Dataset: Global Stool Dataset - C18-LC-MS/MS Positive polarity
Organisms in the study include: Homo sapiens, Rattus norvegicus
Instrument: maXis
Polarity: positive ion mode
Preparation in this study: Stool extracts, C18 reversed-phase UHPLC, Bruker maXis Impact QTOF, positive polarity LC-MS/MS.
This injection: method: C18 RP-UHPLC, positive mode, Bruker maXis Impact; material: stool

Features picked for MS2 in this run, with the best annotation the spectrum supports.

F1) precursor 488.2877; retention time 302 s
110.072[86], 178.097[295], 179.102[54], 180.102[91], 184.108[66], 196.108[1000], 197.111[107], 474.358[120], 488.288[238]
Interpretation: No confident match or formula.

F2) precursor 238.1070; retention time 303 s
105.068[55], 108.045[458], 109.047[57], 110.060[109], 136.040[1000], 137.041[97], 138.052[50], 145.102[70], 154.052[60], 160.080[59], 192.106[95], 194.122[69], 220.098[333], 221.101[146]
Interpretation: Likely formula C12H15NO4 ([M+H]+, ion C12H16NO4+).
Peak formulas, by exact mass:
- 105.068 C8H9+
- 108.045 C6H6NO+
- 110.060 C6H8NO+
- 136.040 C7H6NO2+
- 145.102 C11H13+ (loss of CH3NO4)

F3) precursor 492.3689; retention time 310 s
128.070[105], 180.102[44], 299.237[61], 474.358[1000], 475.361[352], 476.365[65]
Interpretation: Likely formula C29H49NO5 ([M+H]+, ion C29H50NO5+).
Peak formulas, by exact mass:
- 128.070 C6H10NO2+
- 180.102 C10H14NO2+
- 299.237 C21H31O+
- 474.358 C29H48NO4+ (loss of H2O)

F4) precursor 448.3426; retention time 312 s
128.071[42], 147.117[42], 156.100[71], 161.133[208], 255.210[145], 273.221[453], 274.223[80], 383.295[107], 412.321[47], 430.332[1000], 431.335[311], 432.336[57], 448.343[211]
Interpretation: The ion is C27H46NO4+. Class: Steroids and steroid derivatives.
Peak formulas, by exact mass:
- 128.071 C6H10NO2+
- 147.117 C11H15+
- 161.133 C12H17+
- 255.210 C19H27+
- 273.221 C19H29O+
- 383.295 C26H39O2+ (loss of CH7NO2)
- 412.321 C27H42NO2+ (loss of 2 H2O)
- 430.332 C27H44NO3+ (loss of H2O)
- 448.343 precursor

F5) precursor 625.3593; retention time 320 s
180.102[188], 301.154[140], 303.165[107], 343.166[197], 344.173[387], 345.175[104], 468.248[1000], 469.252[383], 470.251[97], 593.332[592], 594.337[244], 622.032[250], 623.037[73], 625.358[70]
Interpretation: Likely formula C34H48N4O7 ([M+H]+, ion C34H49N4O7+).
Peak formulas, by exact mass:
- 180.102 C10H14NO2+
- 301.154 C17H21N2O3+
- 303.165 C12H23N4O5+
- 468.248 C26H34N3O5+
- 593.332 C33H45N4O6+ (loss of CH4O)
- 625.358 precursor

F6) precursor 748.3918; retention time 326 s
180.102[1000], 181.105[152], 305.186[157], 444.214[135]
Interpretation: Unknown.

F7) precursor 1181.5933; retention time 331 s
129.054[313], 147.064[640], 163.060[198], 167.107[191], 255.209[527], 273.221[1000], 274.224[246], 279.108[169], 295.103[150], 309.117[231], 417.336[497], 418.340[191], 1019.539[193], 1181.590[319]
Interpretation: The ion is C56H93O26+.
Peak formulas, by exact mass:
- 129.054 C6H9O3+
- 147.064 C6H11O4+
- 163.060 C6H11O5+
- 167.107 C10H15O2+
- 255.209 C19H27+
- 273.221 C19H29O+
- 279.108 C11H19O8+
- 295.103 C11H19O9+
- 309.117 C12H21O9+
- 417.336 C27H45O3+
- 1019.539 C50H83O21+
- 1181.590 precursor

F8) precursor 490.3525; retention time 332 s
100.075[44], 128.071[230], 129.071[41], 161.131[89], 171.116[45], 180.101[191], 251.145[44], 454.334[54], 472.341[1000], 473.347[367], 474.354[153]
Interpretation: The ion is C29H48NO5+.
Peak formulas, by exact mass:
- 100.075 C5H10NO+
- 128.071 C6H10NO2+
- 161.131 C12H17+
- 171.116 C13H15+
- 180.101 C10H14NO2+
- 454.334 C29H44NO3+ (loss of 2 H2O)
- 472.341 C29H46NO4+ (loss of H2O)

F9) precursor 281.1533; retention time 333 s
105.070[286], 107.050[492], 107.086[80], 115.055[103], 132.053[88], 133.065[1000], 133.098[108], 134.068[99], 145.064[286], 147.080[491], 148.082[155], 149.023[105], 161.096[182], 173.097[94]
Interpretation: The ion is C19H21O2+.
Peak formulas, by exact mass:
- 105.070 C8H9+
- 107.050 C7H7O+
- 107.086 C8H11+
- 133.065 C9H9O+
- 145.064 C10H9O+
- 147.080 C10H11O+
- 161.096 C11H13O+

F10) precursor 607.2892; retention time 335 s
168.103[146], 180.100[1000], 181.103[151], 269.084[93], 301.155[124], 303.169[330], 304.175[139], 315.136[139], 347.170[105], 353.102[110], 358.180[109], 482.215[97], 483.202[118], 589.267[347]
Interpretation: No annotation.

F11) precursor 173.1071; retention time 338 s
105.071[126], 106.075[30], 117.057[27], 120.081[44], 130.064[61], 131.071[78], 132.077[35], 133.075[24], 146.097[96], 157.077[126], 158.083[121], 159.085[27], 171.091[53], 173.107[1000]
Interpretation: The ion is C11H13N2+.
Peak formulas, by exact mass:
- 105.071 C8H9+ (loss of C3H4N2)
- 120.081 C8H10N+ (loss of C3H3N)
- 130.064 C9H8N+ (loss of C2H5N)
- 146.097 C10H12N+ (loss of HCN)
- 157.077 C10H9N2+ (loss of CH4)
- 173.107 precursor

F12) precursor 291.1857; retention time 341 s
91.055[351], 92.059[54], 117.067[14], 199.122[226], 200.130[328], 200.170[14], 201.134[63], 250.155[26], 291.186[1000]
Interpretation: The ion is C20H23N2+.
Structure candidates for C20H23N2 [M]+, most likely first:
- 1,3-dibenzyl-2,4,5-trimethyl-1H-imidazol-3-ium, Cc1c(C)[n+](Cc2ccccc2)c(C)n1Cc1ccccc1, p=0.30
- none of these, p=0.70
Peak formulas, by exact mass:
- 91.055 C7H7+
- 199.122 C13H15N2+ (loss of C7H8)
- 291.186 precursor

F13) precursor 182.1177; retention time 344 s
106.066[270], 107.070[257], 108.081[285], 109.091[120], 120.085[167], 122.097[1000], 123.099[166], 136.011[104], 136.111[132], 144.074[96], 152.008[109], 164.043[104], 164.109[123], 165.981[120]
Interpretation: Likely formula C10H15NO2 ([M+H]+, ion C10H16NO2+).
Peak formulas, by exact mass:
- 106.066 C7H8N+ (loss of C3H8O2)
- 108.081 C7H10N+ (loss of C3H6O2)
- 122.097 C8H12N+ (loss of C2H4O2)
- 136.111 C9H14N+ (loss of CH2O2)

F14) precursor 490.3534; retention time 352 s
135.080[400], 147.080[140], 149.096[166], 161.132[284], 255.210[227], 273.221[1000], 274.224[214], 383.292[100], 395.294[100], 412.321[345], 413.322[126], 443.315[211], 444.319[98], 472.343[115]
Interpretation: Likely formula C29H47NO5 ([M+H]+, ion C29H48NO5+).
Structure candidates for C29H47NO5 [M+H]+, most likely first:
- CC(=O)OC1CC(CO)CNC12OC1CC3C4CCC5CC(O)CCC5(C)C4CCC3(C)C1C2C (in silico), p=0.10
- none of these, p=0.90
Peak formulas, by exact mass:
- 135.080 C9H11O+
- 147.080 C10H11O+
- 149.096 C10H13O+
- 161.132 C12H17+
- 255.210 C19H27+
- 273.221 C19H29O+
- 383.292 C26H39O2+
- 395.294 C27H39O2+ (loss of C2H9NO3)
- 412.321 C27H42NO2+ (loss of C2H6O3)
- 443.315 C28H43O4+ (loss of CH5NO)
- 472.343 C29H46NO4+ (loss of H2O)

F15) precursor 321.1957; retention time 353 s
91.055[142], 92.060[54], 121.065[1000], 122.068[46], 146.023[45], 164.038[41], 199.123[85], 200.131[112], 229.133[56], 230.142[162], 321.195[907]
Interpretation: The ion is C21H25N2O+.
Peak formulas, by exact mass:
- 91.055 C7H7+
- 121.065 C8H9O+
- 199.123 C13H15N2+
- 229.133 C14H17N2O+ (loss of C7H8)
- 321.195 precursor

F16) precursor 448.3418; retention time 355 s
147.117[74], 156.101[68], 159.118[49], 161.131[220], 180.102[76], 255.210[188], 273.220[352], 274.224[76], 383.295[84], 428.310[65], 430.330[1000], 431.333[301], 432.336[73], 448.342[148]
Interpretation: The ion is C27H46NO4+.
Peak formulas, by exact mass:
- 147.117 C11H15+
- 156.101 C8H14NO2+
- 159.118 C12H15+
- 161.131 C12H17+
- 180.102 C10H14NO2+
- 255.210 C19H27+
- 273.220 C19H29O+
- 383.295 C26H39O2+ (loss of CH7NO2)
- 430.330 C27H44NO3+ (loss of H2O)
- 448.342 precursor

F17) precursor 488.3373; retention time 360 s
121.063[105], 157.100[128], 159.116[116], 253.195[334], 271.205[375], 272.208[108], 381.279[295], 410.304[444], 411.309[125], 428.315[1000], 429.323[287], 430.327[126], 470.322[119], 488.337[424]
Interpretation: Likely formula C29H45NO5 ([M+H]+, ion C29H46NO5+).
Peak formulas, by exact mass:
- 121.063 C8H9O+
- 157.100 C12H13+
- 159.116 C12H15+
- 253.195 C19H25+
- 271.205 C19H27O+
- 381.279 C26H37O2+
- 410.304 C27H40NO2+ (loss of C2H6O3)
- 428.315 C27H42NO3+ (loss of C2H4O2)
- 470.322 C29H44NO4+ (loss of H2O)
- 488.337 precursor

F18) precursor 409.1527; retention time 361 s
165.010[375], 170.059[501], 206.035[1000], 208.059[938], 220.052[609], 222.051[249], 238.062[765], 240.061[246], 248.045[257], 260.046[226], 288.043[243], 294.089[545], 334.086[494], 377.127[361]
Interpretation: Tentative: amlodipine (C20H25ClN2O5, [M+H]+), CCOC(=O)C1=C(COCCN)NC(C)=C(C(=O)OC)C1c1ccccc1Cl, or a close isomer. The isomer CCOC(O)=C1C(COCCN)=NC(C)=C(C(=O)OC)C1c1ccccc1Cl fits about as well.
Peak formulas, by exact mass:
- 165.010 C9H6ClO+
- 206.035 C11H9ClNO+
- 208.059 C10H10NO4+
- 220.052 C12H11ClNO+
- 222.051 C8H13ClNO4+
- 238.062 C12H13ClNO2+
- 240.061 C8H15ClNO5+
- 260.046 C14H11ClNO2+
- 294.089 C15H17ClNO3+
- 377.127 C19H22ClN2O4+ (loss of CH4O)

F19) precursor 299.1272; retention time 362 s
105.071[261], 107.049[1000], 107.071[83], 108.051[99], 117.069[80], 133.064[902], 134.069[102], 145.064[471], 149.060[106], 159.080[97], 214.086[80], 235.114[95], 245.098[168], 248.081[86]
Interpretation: C18H18O4, [M+H]+: Enterolactone or an isomer (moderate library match). O=C1OCC(Cc2cccc(O)c2)C1Cc1cccc(O)c1.
Peak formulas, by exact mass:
- 105.071 C8H9+
- 107.049 C7H7O+
- 133.064 C9H9O+
- 145.064 C10H9O+
- 149.060 C9H9O2+
- 159.080 C11H11O+

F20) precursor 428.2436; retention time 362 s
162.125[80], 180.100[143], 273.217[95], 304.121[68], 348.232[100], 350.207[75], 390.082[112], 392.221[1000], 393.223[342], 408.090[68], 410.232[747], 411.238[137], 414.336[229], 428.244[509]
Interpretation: The ion is C25H34NO5+.
Structure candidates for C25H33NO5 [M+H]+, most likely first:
- Cytochalasin Z11, C=C1C(C)C2C(Cc3ccccc3)NC(=O)C2(O)C(C=CCC(C)C(=O)C(C)O)C1O, p=0.18
- Cytochalasin Z15E, CC(=O)C(O)C(C)CC=CC1C2OC2(C)C(C)C2C(Cc3ccccc3)NC(=O)C12O, p=0.03
- none of these, p=0.79
Peak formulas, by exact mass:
- 180.100 C10H14NO2+
- 348.232 C24H30NO+ (loss of CH4O4)
- 392.221 C25H30NO3+ (loss of 2 H2O)
- 410.232 C25H32NO4+ (loss of H2O)
- 428.244 precursor

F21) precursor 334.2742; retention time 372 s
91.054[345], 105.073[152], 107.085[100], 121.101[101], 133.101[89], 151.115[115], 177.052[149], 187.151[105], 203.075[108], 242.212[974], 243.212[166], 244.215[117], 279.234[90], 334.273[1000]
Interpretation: The ion is C21H36NO2+.
Peak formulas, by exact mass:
- 91.054 C7H7+
- 107.085 C8H11+
- 121.101 C9H13+
- 133.101 C10H13+
- 242.212 C14H28NO2+ (loss of C7H8)
- 334.273 precursor

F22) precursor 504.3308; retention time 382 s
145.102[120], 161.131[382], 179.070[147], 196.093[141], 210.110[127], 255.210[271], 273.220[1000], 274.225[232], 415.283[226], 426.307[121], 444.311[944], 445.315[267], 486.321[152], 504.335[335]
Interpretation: Likely formula C29H45NO6 ([M+H]+, ion C29H46NO6+).
Structure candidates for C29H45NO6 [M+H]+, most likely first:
- CC(=O)OC1CC(C(=O)O)CNC12OC1CC3C4CCC5CC(O)CCC5(C)C4CCC3(C)C1C2C (in silico), p=0.11
- none of these, p=0.89
Peak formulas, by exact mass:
- 145.102 C11H13+
- 161.131 C12H17+
- 179.070 C10H11O3+
- 255.210 C19H27+
- 273.220 C19H29O+
- 415.283 C26H39O4+ (loss of C3H7NO2)
- 444.311 C27H42NO4+ (loss of C2H4O2)
- 486.321 C29H44NO5+ (loss of H2O)
- 504.335 precursor

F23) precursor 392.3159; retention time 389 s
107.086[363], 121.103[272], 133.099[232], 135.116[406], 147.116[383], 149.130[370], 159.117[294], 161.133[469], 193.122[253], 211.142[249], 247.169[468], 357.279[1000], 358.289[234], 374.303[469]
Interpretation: The ion is C24H42NO3+. Class: Steroids and steroid derivatives.
Structure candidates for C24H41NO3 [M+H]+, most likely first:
- CC(CCC(=O)O)C1CCC2C3CCC4CC(N)CCC4(C)C3CC(O)C12C, p=0.08
- CC(CCC(=O)O)C1CCC2C3C(O)CC4CC(N)CCC4(C)C3CCC12C, p=0.04
- none of these, p=0.88
Peak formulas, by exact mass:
- 107.086 C8H11+
- 135.116 C10H15+
- 147.116 C11H15+
- 159.117 C12H15+
- 161.133 C12H17+
- 193.122 C12H17O2+
- 247.169 C16H23O2+
- 357.279 C24H37O2+ (loss of H2O + NH3)
- 374.303 C24H40NO2+ (loss of H2O)

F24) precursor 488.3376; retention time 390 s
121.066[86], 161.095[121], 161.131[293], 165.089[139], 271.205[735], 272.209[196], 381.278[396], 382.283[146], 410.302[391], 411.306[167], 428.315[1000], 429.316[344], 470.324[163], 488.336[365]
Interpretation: Likely formula C29H45NO5 ([M+H]+, ion C29H46NO5+).
Peak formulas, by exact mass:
- 121.066 C8H9O+
- 161.095 C11H13O+
- 161.131 C12H17+
- 165.089 C10H13O2+
- 271.205 C19H27O+
- 381.278 C26H37O2+
- 428.315 C27H42NO3+ (loss of C2H4O2)
- 470.324 C29H44NO4+ (loss of H2O)
- 488.336 precursor

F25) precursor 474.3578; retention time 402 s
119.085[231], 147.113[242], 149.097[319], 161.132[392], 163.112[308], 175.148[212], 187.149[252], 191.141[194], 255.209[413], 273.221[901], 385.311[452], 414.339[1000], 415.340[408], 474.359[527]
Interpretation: The ion is C29H48NO4+.
Peak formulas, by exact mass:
- 119.085 C9H11+
- 161.132 C12H17+
- 163.112 C11H15O+
- 175.148 C13H19+
- 191.141 C13H19O+
- 255.209 C19H27+
- 273.221 C19H29O+
- 385.311 C26H41O2+ (loss of C3H7NO2)
- 414.339 C27H44NO2+ (loss of C2H4O2)
- 474.359 precursor

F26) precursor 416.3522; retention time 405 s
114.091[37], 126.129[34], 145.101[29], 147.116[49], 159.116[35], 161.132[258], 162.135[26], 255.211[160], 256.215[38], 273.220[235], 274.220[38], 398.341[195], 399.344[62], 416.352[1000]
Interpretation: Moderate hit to Tomatidine, CC1CCC2(NC1)OC1CC3C4CCC5CC(O)CCC5(C)C4CCC3(C)C1C2C; C27H45NO2 as [M+H]+. The formula is firmer than the structure.
Peak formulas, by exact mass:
- 114.091 C6H12NO+
- 145.101 C11H13+
- 147.116 C11H15+
- 159.116 C12H15+
- 161.132 C12H17+
- 255.211 C19H27+
- 273.220 C19H29O+
- 398.341 C27H44NO+ (loss of H2O)
- 416.352 precursor

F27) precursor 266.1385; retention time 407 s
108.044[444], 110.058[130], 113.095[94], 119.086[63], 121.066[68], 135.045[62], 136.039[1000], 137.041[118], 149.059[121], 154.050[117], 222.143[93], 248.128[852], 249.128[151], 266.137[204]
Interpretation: The ion is C14H20NO4+. Class: Benzene and substituted derivatives.
Peak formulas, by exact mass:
- 108.044 C6H6NO+
- 113.095 C7H13O+
- 119.086 C9H11+
- 136.039 C7H6NO2+
- 149.059 C9H9O2+
- 154.050 C7H8NO3+
- 248.128 C14H18NO3+ (loss of H2O)
- 266.137 precursor

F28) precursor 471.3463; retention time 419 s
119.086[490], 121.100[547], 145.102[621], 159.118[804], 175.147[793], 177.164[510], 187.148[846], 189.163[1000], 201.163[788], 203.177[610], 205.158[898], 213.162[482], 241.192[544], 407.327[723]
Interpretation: Likely formula C30H46O4 ([M+H]+, ion C30H47O4+).
Structure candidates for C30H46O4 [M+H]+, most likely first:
- C=C(C)C1CCC2(C(=O)O)CCC3(C)C(CCC4C5(C)CCC(=O)C(C)(C)C5C(O)CC43C)C12, p=0.22
- Gypsogenin, CC1(C)CCC2(C(=O)O)CCC3(C)C(=CCC4C5(C)CCC(O)C(C)(C=O)C5CCC43C)C2C1, p=0.13
- Virgatic acid, CC1(C)CCC2(C(=O)O)CCC3(C)C(=CCC4C5(C)C(=O)CC(O)C(C)(C)C5CCC43C)C2C1, p=0.07
- 3-Oxopomolic acid, CC1CCC2(C(=O)O)CCC3(C)C(=CCC4C5(C)CCC(=O)C(C)(C)C5CCC43C)C2C1(C)O, p=0.04
- Lantanolic acid, CC1(C)CCC2(C(=O)O)CCC3(C)C(=CCC4C56CCC(O)(OC5)C(C)(C)C6CCC43C)C2C1, p=0.04
- none of these, p=0.50
Peak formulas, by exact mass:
- 119.086 C9H11+
- 121.100 C9H13+
- 175.147 C13H19+
- 177.164 C13H21+
- 187.148 C14H19+
- 189.163 C14H21+
- 201.163 C15H21+
- 203.177 C15H23+
- 205.158 C14H21O+
- 213.162 C16H21+
- 407.327 C29H43O+ (loss of CH2O2 + H2O)

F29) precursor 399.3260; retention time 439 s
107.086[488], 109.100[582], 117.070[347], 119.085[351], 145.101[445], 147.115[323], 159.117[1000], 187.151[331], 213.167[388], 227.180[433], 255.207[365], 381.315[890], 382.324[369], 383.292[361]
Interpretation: The ion is C27H43O2+.
Peak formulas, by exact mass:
- 107.086 C8H11+
- 109.100 C8H13+
- 117.070 C9H9+
- 119.085 C9H11+
- 145.101 C11H13+
- 159.117 C12H15+
- 227.180 C17H23+
- 381.315 C27H41O+ (loss of H2O)
- 383.292 C26H39O2+ (loss of CH4)

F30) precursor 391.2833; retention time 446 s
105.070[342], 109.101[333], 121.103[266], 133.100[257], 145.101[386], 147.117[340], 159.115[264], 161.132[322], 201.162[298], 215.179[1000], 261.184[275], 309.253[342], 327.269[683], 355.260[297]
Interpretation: Level 3: C24H38O4 | [M+H]+ | 12-Ketolithocholic acid or isomer | C1(=O)CC2C(CCC3CC(O)CCC32C)C2CCC(C(C)CCC(=O)O)C12C.
Peak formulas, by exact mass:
- 105.070 C8H9+
- 109.101 C8H13+
- 133.100 C10H13+
- 145.101 C11H13+
- 147.117 C11H15+
- 161.132 C12H17+
- 215.179 C16H23+
- 261.184 C17H25O2+
- 327.269 C23H35O+ (loss of CH2O2 + H2O)
- 355.260 C24H35O2+ (loss of 2 H2O)

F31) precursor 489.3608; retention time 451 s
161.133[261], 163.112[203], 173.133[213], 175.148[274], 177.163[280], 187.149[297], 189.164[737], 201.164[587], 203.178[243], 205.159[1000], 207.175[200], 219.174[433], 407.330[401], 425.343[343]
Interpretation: Tentative: euscaphic acid (C30H48O5, [M+H]+), CC1CCC2(C(=O)O)CCC3(C)C(=CCC4C5(C)CC(O)C(O)C(C)(C)C5CCC43C)C2C1(C)O, or a close isomer. The isomer arjunic acid (CC1(C)CCC2(C(=O)O)CCC3(C)C(=CCC4C5(C)CC(O)C(O)C(C)(C)C5CCC43C)C2C1O) fits about as well.
Peak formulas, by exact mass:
- 161.133 C12H17+
- 163.112 C11H15O+
- 173.133 C13H17+
- 175.148 C13H19+
- 177.163 C13H21+
- 187.149 C14H19+
- 189.164 C14H21+
- 201.164 C15H21+
- 205.159 C14H21O+
- 207.175 C14H23O+
- 219.174 C15H23O+
- 407.330 C29H43O+ (loss of CH6O4)
- 425.343 C29H45O2+ (loss of CH2O2 + H2O)

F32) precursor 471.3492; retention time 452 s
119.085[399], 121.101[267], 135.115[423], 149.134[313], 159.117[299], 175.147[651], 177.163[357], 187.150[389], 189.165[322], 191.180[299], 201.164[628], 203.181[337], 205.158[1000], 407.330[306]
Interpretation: The ion is C30H47O4+.
Peak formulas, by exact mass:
- 119.085 C9H11+
- 121.101 C9H13+
- 135.115 C10H15+
- 159.117 C12H15+
- 175.147 C13H19+
- 177.163 C13H21+
- 189.165 C14H21+
- 191.180 C14H23+
- 201.164 C15H21+
- 205.158 C14H21O+
- 407.330 C29H43O+ (loss of CH2O2 + H2O)

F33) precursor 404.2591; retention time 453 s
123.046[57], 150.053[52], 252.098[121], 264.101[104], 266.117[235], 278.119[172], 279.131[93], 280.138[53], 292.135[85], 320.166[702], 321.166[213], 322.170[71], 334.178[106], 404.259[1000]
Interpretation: Not annotated.
